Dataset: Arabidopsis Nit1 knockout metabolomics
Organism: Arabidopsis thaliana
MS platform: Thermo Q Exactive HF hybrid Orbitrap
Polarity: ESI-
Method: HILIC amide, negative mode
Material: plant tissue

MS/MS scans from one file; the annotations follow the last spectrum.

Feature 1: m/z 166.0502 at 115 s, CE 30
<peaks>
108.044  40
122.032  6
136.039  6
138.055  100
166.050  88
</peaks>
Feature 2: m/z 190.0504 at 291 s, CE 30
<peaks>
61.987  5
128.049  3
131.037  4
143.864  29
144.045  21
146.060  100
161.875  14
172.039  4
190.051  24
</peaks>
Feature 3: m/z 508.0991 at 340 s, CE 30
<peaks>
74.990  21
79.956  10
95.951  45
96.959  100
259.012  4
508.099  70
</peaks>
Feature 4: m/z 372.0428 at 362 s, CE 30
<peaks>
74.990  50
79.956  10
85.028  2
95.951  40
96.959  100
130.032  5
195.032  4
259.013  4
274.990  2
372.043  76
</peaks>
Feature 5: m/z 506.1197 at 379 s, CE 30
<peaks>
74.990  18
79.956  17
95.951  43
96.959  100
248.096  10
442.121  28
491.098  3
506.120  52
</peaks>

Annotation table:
1 (166.0502): Neutral formula C8H9NO3 ([M-H]-); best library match Pyridoxal, SMILES Cc1ncc(CO)c(C=O)c1O. Compound class: Organoheterocyclic compounds / Pyridines and derivatives.
Peak assignments: 108.044 = C6H6NO- (loss of C2H2O2); 136.039 = C7H6NO2- (loss of CH2O); 138.055 = C7H8NO2- (loss of CO); 166.050 = precursor
2 (190.0504): The ion is C10H8NO3-. Likely class: Indoles and derivatives. Confidence 1.00.
Peak assignments: 144.045 = C9H6NO- (loss of CH2O2); 146.060 = C9H8NO- (loss of CO2); 172.039 = C10H6NO2- (loss of H2O); 190.051 = precursor
3 (508.0991): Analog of (Methylsulfanyl)octyl glucosinolate (CSCCCCCCCCC(=NOS(=O)(=O)O)SC1OC(CO)C(O)C(O)C1O); mass difference +31.9898, +O2. That gives C16H31NO11S3 ([M-H]-). Likely change: two more oxygens.
Peak assignments: 74.990 = C2H3OS-; 96.959 = HO4S-; 259.012 = C6H11O9S-; 508.099 = precursor
4 (372.0428): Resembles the [M-H]- spectrum of 2-Hydroxy-3-butenyl-glucosinolate (C=CC(O)CC(=NOS(=O)(=O)O)SC1OC(CO)C(O)C(O)C1O, m/z 388.0378); the precursor differs by -O. Likely C11H19NO9S2, observed as [M-H]-. The scaffold is a hypothesis.
Peak assignments: 74.990 = C2H3OS-; 85.028 = C4H5O2-; 96.959 = HO4S-; 130.032 = C5H8NOS-; 195.032 = C6H11O5S-; 372.043 = precursor
5 (506.1197): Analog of (Methylsulfinyl)pentyl glucosinolate (CS(=O)CCCCCC(=NOS(=O)(=O)O)SC1OC(CO)C(O)C(O)C1O); mass difference +56.0626, +C4H8. So [M-H]- of C17H33NO10S3.
Peak assignments: 74.990 = C2H3OS-; 96.959 = HO4S-; 248.096 = C10H18NO4S-; 506.120 = precursor
